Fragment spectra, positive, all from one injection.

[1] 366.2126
169.1224	999	C10H17O2+
69.0707	566	C5H9+
127.1120	184	C8H15O+
97.0653	135	C6H9O+
57.0344	62	C3H5O+
85.0290	47	C4H5O2+
170.1254	38
Assignment: Likely formula C16H28O8 ([M+NH4]+, ion C16H32NO8+). Confidence 0.96. CE 27.5.

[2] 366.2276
331.1904	999	C20H27O4+
175.1483	902	C13H19+
111.0445	609	C6H7O2+
119.0859	365	C9H11+
203.1435	346	C14H19O+
105.0704	314	C8H9+
81.0707	285	C6H9+
125.0601	269	C7H9O2+
133.1014	223	C10H13+
79.0550	199	C6H7+
Assignment: Likely formula C20H28O5 ([M+NH4]+, ion C20H32NO5+). Confidence 0.99. CE 27.5.

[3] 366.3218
89.0603	999
195.1229	465	C8H19O5+
349.2949	408	C19H41O5+
57.0708	348	C4H9+
133.0861	336
71.0863	275	C5H11+
85.1018	175	C6H13+
177.1123	100
107.0708	67	C4H11O3+
243.2321	49
Assignment: Likely formula C19H40O5 ([M+NH4]+, ion C19H44NO5+). Confidence 1.00. CE 27.5.
Candidates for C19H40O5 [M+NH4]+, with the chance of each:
  2-[2-[2-(2-undecoxyethoxy)ethoxy]ethoxy]ethanol, CCCCCCCCCCCOCCOCCOCCOCCO: 0.50
  2-[2-[2-[2-(9-methyldecoxy)ethoxy]ethoxy]ethoxy]ethanol, CC(C)CCCCCCCCOCCOCCOCCOCCO: 0.04
  not listed: 0.46

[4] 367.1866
177.0547	999	C10H9O3+
145.0285	637	C9H5O2+
251.0916	616	C13H15O5+
367.1864	265	precursor
117.0337	149	C8H5O+
350.1599	148	C18H24NO6+
219.0652	117	C12H11O4+
162.0313	60
149.0597	59	C9H9O2+
100.0760	35
Assignment: Ion formula C18H27N2O6+; adduct and structure open. Confidence 0.94. CE 27.5.

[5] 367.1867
177.0548	999	C10H9O3+
251.0915	890	C13H15O5+
145.0285	705	C9H5O2+
117.0337	208	C8H5O+
350.1599	166	C18H24NO6+
219.0651	150	C12H11O4+
149.0601	66	C9H9O2+
162.0315	54
252.0954	37
147.0438	31
Assignment: Ion formula C18H27N2O6+; adduct and structure open. Class: Cinnamic acids and derivatives. Confidence 0.94. CE 27.5.

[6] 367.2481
293.2111	999	C18H29O3+
367.2483	654	precursor
67.0551	454	C5H7+
81.0706	371	C6H9+
71.0864	315	C5H11+
91.0549	299	C7H7+
79.0550	298	C6H7+
133.1014	280	C10H13+
69.0707	278	C5H9+
275.2005	269	C18H27O2+
Assignment: Ion formula C21H35O5+; adduct and structure open. Confidence 0.96. CE 27.5.

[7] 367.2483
275.2004	999	C18H27O2+
367.2492	754	precursor
293.2112	648	C18H29O3+
67.0551	628	C5H7+
55.0551	525	C4H7+
79.0548	449	C6H7+
95.0860	427	C7H11+
81.0706	424	C6H9+
349.2350	361
71.0863	360	C5H11+
Assignment: Ion formula C21H35O5+; adduct and structure open. Confidence 0.96. CE 27.5.

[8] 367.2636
119.0859	999	C9H11+
105.0703	967	C8H9+
93.0705	804	C7H9+
133.1013	798	C10H13+
145.1014	713	C11H13+
107.0861	682	C8H11+
81.0706	654	C6H9+
95.0862	650	C7H11+
157.1016	650	C12H13+
91.0549	631	C7H7+
Assignment: Ion formula C25H35O2+; adduct and structure open. Confidence 0.99. CE 27.5.
Candidates, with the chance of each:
  CC(C=O)=CC=CC=C(C)C=CC=C(C)C=CC1C(C)=CC(O)CC1(C)C as [M+H]+: 0.19
  CC(C=O)=CC=CC=C(C)C=CC=C(C)C=CC1(O)C(C)(C)CCCC1(C)O as [M+H-H2O]+: 0.08
  not listed: 0.73

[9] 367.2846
317.2475	999	C21H33O2+
349.2735	723	C22H37O3+
165.1275	487	C11H17O+
81.0705	310	C6H9+
335.2581	268	C21H35O3+
71.0864	240	C5H11+
109.0652	238	C7H9O+
99.0810	226	C6H11O+
289.2524	221	C20H33O+
95.0861	220	C7H11+
Assignment: Ion formula C22H39O4+; adduct and structure open. Confidence 0.99. CE 27.5.

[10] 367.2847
349.2739	999	C22H37O3+
331.2633	455	C22H35O2+
179.1432	334	C12H19O+
81.0706	306	C6H9+
123.0809	248	C8H11O+
69.0707	201	C5H9+
95.0861	199	C7H11+
67.0550	173	C5H7+
293.2112	168	C18H29O3+
99.0809	150	C6H11O+
Assignment: Likely formula C22H38O4 ([M+H]+, ion C22H39O4+). Confidence 0.91. CE 27.5.

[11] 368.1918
85.0291	999	C4H5O2+
105.0187	747	C3H5O4+
127.0392	712	C6H7O3+
87.0083	446	C3H3O3+
69.0343	356	C4H5O+
145.0497	334	C6H9O4+
97.0290	286	C5H5O2+
109.0288	275	C6H5O2+
81.0342	215	C5H5O+
231.0500	209
Assignment: Likely formula C15H26O9 ([M+NH4]+, ion C15H30NO9+). Confidence 1.00. CE 27.5.
Candidates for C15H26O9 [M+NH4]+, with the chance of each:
  CCCCCCOC1OC(COC(=O)CC(=O)O)C(O)C(O)C1O (in silico): 0.18
  not listed: 0.82

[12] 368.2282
171.1379	999	C10H19O2+
153.1275	877	C10H17O+
127.1120	533	C8H15O+
81.0705	449	C6H9+
135.1169	415	C10H15+
93.0705	375	C7H9+
107.0859	360	C8H11+
123.1171	334	C9H15+
69.0706	320	C5H9+
141.1276	289	C9H17O+
Assignment: Likely formula C16H30O8 ([M+NH4]+, ion C16H34NO8+). Confidence 0.95. CE 27.5.

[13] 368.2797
202.1802	999	C11H24NO2+
72.0451	950	C3H6NO+
184.1696	603	C11H22NO+
280.1906	448	C16H26NO3+
123.0443	257	C7H7O2+
93.0704	160	C7H9+
167.1070	156	C10H15O2+
97.0289	155	C5H5O2+
149.0963	132	C10H13O+
121.1014	116	C9H13+
Assignment: Ion formula C21H38NO4+; adduct and structure open. Confidence 0.99. CE 27.5.

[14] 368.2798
202.1802	999	C11H24NO2+
72.0451	811	C3H6NO+
184.1696	557	C11H22NO+
149.0958	154	C10H13O+
167.1066	150	C10H15O2+
93.0704	135	C7H9+
121.1015	130	C9H13+
97.0288	109	C5H5O2+
114.0916	94	C6H12NO+
131.0853	86	C10H11+
Assignment: Ion formula C21H38NO4+; adduct and structure open. Confidence 0.99. CE 27.5.

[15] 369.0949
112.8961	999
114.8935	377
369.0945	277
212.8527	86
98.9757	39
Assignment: No annotation. CE 27.5.

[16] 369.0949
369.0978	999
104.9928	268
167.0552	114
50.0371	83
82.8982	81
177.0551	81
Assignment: No annotation. CE 27.5.

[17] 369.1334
337.1069	999	C20H17O5+
369.1331	344	precursor
291.1011	172	C19H15O3+
265.0858	155	C17H13O3+
309.1121	120	C19H17O4+
338.1116	112
219.0805	73	C16H11O+
319.0963	73	C20H15O4+
235.0754	68	C16H11O2+
293.0807	67	C18H13O4+
Assignment: Ion formula C21H21O6+; adduct and structure open. Confidence 1.00. CE 27.5.

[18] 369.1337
337.1071	999	C20H17O5+
369.1335	354	precursor
291.1019	152	C19H15O3+
265.0859	146	C17H13O3+
309.1126	141	C19H17O4+
338.1121	96
235.0752	85	C16H11O2+
248.0836	81
231.0801	71	C17H11O+
249.0914	70	C17H13O2+
Assignment: Ion formula C21H21O6+; adduct and structure open. Confidence 1.00. CE 27.5.

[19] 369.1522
369.1518	999	precursor
207.0992	900	C10H16NaO3+
185.0421	410	C6H10NaO5+
147.0440	47	C9H7O2+
208.1034	39
273.1851	31
189.0892	30
256.0282	28
340.1789	28
Assignment: Likely formula C16H26O8 ([M+Na]+, ion C16H26NaO8+). Confidence 0.98. CE 27.5.

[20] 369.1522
207.0991	999	C10H16NaO3+
369.1521	722	precursor
208.1332	302
185.0420	153	C6H10NaO5+
135.0441	148	C8H7O2+
100.1127	54
119.0495	53	C8H7O+
285.0655	47
208.1026	43
207.0661	38
Assignment: Likely formula C16H26O8 ([M+Na]+, ion C16H26NaO8+). Confidence 0.93. CE 27.5.

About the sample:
Study organism: Sagittaria trifolia
Instrument: Q Exactive
Study: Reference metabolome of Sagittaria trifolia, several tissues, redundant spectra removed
